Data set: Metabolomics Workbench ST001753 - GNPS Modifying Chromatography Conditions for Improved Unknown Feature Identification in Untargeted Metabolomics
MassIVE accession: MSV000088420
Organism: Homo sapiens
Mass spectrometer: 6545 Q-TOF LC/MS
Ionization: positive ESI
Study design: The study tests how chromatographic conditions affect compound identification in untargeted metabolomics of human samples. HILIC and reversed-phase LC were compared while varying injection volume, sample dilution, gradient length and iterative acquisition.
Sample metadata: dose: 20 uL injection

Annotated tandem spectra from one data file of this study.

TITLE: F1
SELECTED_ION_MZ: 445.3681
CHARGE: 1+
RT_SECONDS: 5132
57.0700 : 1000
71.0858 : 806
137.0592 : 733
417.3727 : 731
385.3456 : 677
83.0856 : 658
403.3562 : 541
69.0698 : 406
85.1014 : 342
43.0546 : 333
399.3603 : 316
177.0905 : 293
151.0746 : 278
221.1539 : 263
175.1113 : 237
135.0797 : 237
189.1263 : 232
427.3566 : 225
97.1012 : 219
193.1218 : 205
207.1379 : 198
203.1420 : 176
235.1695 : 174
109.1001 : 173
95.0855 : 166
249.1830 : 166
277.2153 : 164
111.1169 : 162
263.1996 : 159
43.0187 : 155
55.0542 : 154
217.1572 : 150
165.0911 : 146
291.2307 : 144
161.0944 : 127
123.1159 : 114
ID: Composition C29H49O3+; not identified further. Class: Prenol lipids.
Annotated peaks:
427.3566 C29H47O2+
417.3727 C28H49O2+
403.3562 C27H47O2+
399.3603 C28H47O+
385.3456 C27H45O+
291.2307 C19H31O2+
277.2153 C18H29O2+
263.1996 C17H27O2+
235.1695 C15H23O2+
221.1539 C14H21O2+
207.1379 C13H19O2+
203.1420 C14H19O+
193.1218 C12H17O2+
189.1263 C13H17O+
177.0905 C11H13O2+
175.1113 C12H15O+
165.0911 C10H13O2+
151.0746 C9H11O2+
137.0592 C8H9O2+
135.0797 C9H11O+
123.1159 C9H15+
111.1169 C8H15+
109.1001 C8H13+
97.1012 C7H13+
95.0855 C7H11+
85.1014 C6H13+
83.0856 C6H11+
71.0858 C5H11+
69.0698 C5H9+
57.0700 C4H9+
55.0542 C4H7+
43.0546 C3H7+
43.0187 C2H3O+

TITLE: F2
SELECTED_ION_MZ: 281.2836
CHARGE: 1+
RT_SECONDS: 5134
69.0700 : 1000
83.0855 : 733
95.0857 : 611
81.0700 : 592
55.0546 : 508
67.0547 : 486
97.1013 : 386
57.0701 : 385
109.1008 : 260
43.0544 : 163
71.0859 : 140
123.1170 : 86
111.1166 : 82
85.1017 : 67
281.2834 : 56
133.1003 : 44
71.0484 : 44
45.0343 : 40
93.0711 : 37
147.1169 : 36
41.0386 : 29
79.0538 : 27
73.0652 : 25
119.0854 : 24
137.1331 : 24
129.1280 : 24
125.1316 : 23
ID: Composition C19H37O+; not identified further.
Annotated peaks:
281.2834 C19H37O+ (precursor)
123.1170 C9H15+
111.1166 C8H15+
109.1008 C8H13+
97.1013 C7H13+
95.0857 C7H11+
85.1017 C6H13+
83.0855 C6H11+
81.0700 C6H9+
71.0859 C5H11+
71.0484 C4H7O+
69.0700 C5H9+
67.0547 C5H7+
57.0701 C4H9+
55.0546 C4H7+
45.0343 C2H5O+
43.0544 C3H7+

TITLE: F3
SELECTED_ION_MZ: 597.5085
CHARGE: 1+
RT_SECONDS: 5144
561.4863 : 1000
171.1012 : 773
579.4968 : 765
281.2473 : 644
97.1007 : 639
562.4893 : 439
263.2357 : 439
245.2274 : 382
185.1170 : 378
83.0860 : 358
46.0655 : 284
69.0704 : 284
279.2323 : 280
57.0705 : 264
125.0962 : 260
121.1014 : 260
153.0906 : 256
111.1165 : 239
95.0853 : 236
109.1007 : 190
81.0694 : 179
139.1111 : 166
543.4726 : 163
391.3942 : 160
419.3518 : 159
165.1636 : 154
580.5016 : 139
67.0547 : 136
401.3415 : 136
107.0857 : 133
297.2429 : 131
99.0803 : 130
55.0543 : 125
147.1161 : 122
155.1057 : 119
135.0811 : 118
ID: Ion formula probably C36H69O6+. Another ion of the same compound would help confirm this.
Annotated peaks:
579.4968 C36H67O5+
561.4863 C36H65O4+
391.3942 C27H51O+
297.2429 C18H33O3+
281.2473 C18H33O2+
279.2323 C18H31O2+
263.2357 C18H31O+
185.1170 C10H17O3+
171.1012 C9H15O3+
165.1636 C12H21+
155.1057 C9H15O2+
153.0906 C9H13O2+
147.1161 C11H15+
139.1111 C9H15O+
135.0811 C9H11O+
125.0962 C8H13O+
121.1014 C9H13+
111.1165 C8H15+
109.1007 C8H13+
107.0857 C8H11+
99.0803 C6H11O+
97.1007 C7H13+
95.0853 C7H11+
83.0860 C6H11+
81.0694 C6H9+
69.0704 C5H9+
67.0547 C5H7+
57.0705 C4H9+
55.0543 C4H7+

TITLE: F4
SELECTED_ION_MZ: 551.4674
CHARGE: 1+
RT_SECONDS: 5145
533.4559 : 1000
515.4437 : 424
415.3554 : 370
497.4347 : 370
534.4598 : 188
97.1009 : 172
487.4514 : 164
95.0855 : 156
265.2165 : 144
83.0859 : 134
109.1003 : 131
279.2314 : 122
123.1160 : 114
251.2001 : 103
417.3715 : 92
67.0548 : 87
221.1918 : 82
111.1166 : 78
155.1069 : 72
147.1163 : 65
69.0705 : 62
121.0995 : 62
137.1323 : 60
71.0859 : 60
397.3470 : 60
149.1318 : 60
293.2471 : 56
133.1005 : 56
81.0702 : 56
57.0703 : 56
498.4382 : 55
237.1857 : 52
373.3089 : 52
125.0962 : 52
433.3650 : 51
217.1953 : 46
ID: Ion formula probably C34H63O5+.
Annotated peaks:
533.4559 C34H61O4+
515.4437 C34H59O3+
497.4347 C34H57O2+
487.4514 C33H59O2+
417.3715 C28H49O2+
293.2471 C19H33O2+
279.2314 C18H31O2+
265.2165 C17H29O2+
251.2001 C16H27O2+
217.1953 C16H25+
155.1069 C9H15O2+
149.1318 C11H17+
147.1163 C11H15+
137.1323 C10H17+
133.1005 C10H13+
125.0962 C8H13O+
123.1160 C9H15+
111.1166 C8H15+
109.1003 C8H13+
97.1009 C7H13+
95.0855 C7H11+
83.0859 C6H11+
81.0702 C6H9+
71.0859 C5H11+
69.0705 C5H9+
67.0548 C5H7+
57.0703 C4H9+

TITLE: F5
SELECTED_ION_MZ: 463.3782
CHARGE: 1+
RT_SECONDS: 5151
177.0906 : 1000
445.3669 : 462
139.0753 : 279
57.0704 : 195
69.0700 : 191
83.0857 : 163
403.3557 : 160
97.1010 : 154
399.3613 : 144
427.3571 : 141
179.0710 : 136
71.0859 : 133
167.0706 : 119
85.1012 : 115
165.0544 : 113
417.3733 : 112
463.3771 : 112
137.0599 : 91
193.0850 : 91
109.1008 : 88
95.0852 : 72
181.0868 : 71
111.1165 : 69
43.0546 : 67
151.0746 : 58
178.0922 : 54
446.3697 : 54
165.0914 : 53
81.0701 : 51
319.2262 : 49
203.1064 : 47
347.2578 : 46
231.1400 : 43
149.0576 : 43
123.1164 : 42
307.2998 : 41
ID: Composition C29H51O4+; not identified further.
Annotated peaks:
463.3771 C29H51O4+ (precursor)
445.3669 C29H49O3+
427.3571 C29H47O2+
417.3733 C28H49O2+
403.3557 C27H47O2+
399.3613 C28H47O+
347.2578 C22H35O3+
319.2262 C20H31O3+
307.2998 C21H39O+
203.1064 C13H15O2+
193.0850 C11H13O3+
179.0710 C10H11O3+
177.0906 C11H13O2+
167.0706 C9H11O3+
165.0914 C10H13O2+
165.0544 C9H9O3+
151.0746 C9H11O2+
139.0753 C8H11O2+
137.0599 C8H9O2+
123.1164 C9H15+
111.1165 C8H15+
109.1008 C8H13+
97.1010 C7H13+
95.0852 C7H11+
85.1012 C6H13+
83.0857 C6H11+
81.0701 C6H9+
71.0859 C5H11+
69.0700 C5H9+
57.0704 C4H9+
43.0546 C3H7+

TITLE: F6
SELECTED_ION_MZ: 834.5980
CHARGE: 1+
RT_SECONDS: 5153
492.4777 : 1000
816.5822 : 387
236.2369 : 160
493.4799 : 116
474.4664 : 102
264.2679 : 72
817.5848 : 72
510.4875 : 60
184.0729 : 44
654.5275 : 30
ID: Unassigned.

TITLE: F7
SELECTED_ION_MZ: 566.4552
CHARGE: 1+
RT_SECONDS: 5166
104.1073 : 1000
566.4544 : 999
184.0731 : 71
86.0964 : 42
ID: Composition C30H65NO6P+; not identified further. Class: Glycerophospholipids.
Annotated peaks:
566.4544 C30H65NO6P+ (precursor)
184.0731 C5H15NO4P+
104.1073 C5H14NO+
86.0964 C5H12N+

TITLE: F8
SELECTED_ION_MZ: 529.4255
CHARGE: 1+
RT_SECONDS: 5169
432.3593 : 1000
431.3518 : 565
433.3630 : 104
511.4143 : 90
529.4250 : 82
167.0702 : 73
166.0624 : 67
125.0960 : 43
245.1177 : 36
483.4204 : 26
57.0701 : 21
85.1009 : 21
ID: The ion is best explained as C34H57O4+.
Annotated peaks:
529.4250 C34H57O4+ (precursor)
511.4143 C34H55O3+
432.3593 C28H48O3+•
431.3518 C28H47O3+
167.0702 C9H11O3+
125.0960 C8H13O+

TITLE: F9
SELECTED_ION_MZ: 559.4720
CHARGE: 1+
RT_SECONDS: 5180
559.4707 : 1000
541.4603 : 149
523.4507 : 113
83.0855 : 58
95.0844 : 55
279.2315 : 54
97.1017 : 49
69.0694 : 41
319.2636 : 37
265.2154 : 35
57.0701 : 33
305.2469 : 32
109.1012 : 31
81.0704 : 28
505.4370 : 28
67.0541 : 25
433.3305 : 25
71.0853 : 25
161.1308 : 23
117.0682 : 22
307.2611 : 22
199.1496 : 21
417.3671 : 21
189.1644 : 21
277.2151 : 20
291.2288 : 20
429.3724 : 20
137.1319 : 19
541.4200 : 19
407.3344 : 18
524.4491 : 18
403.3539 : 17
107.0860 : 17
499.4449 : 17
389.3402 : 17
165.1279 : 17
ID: Composition C36H63O4+; not identified further.
Annotated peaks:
559.4707 C36H63O4+ (precursor)
541.4603 C36H61O3+
523.4507 C36H59O2+
433.3305 C27H45O4+
429.3724 C29H49O2+
389.3402 C26H45O2+
319.2636 C21H35O2+
305.2469 C20H33O2+
279.2315 C18H31O2+
277.2151 C18H29O2+
265.2154 C17H29O2+
189.1644 C14H21+
165.1279 C11H17O+
137.1319 C10H17+
109.1012 C8H13+
107.0860 C8H11+
97.1017 C7H13+
95.0844 C7H11+
83.0855 C6H11+
81.0704 C6H9+
71.0853 C5H11+
69.0694 C5H9+
67.0541 C5H7+
57.0701 C4H9+

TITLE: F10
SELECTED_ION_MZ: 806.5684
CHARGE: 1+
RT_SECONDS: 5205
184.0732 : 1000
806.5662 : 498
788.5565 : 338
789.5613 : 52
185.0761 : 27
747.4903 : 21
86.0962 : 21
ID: [M+H]+ of PC 38:6, C46H80NO8P.
Annotated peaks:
806.5662 C46H81NO8P+ (precursor)
788.5565 C46H79NO7P+
184.0732 C5H15NO4P+

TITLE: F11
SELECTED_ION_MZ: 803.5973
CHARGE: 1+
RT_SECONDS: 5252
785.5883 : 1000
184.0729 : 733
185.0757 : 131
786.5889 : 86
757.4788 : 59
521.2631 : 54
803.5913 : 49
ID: Unassigned.

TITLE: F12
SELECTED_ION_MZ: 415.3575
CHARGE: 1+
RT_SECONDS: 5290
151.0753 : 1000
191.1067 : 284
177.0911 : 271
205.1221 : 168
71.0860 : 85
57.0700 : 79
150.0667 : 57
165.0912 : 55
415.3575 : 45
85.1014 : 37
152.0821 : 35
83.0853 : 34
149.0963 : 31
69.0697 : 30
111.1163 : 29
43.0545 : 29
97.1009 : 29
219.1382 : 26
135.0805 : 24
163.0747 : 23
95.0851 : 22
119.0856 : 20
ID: Composition C28H47O2+; not identified further.
Annotated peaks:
415.3575 C28H47O2+ (precursor)
205.1221 C13H17O2+
191.1067 C12H15O2+
177.0911 C11H13O2+
165.0912 C10H13O2+
151.0753 C9H11O2+
71.0860 C5H11+
57.0700 C4H9+
Ranked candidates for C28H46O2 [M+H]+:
CC(C)=CCCC(C)CCCC(C)CCCC1(C)CCc2cc(O)c(C)c(C)c2O1 0.15
CC(C)=CCCC(C)CCCC(C)CCCC1(C)CCc2c(C)c(O)cc(C)c2O1 0.07
other 0.78

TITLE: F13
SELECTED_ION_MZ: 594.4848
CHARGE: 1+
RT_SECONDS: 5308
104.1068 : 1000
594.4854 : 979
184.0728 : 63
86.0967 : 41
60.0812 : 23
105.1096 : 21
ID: Composition C32H69NO6P+; not identified further. Class: Glycerophospholipids.
Annotated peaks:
594.4854 C32H69NO6P+ (precursor)
184.0728 C5H15NO4P+
104.1068 C5H14NO+
86.0967 C5H12N+

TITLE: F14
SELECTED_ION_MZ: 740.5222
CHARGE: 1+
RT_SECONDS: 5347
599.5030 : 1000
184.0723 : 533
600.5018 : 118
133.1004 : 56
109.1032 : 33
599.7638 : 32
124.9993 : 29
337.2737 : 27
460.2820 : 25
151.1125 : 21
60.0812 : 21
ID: Composition C41H75NO8P+; not identified further.
Annotated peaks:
599.5030 C39H67O4+
184.0723 C5H15NO4P+
133.1004 C10H13+

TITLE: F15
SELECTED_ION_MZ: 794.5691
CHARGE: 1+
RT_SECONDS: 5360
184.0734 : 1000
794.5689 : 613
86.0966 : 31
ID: Ion C45H81NO8P+, likely [M+H]+ of C45H80NO8P; structure open. Class: Glycerophospholipids.
Annotated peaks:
794.5689 C45H81NO8P+ (precursor)
184.0734 C5H15NO4P+

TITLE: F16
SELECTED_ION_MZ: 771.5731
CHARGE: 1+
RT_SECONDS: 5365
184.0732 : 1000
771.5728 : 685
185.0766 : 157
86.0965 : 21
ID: No annotation.

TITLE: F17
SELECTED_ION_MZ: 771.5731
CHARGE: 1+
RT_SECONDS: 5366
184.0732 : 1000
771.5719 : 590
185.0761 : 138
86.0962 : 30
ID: Unknown.

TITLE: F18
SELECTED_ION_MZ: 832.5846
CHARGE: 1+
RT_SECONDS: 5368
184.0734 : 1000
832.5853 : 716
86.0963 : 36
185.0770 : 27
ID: [M+H]+ of PC 40:7, C48H82NO8P.
Annotated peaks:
832.5853 C48H83NO8P+ (precursor)
184.0734 C5H15NO4P+
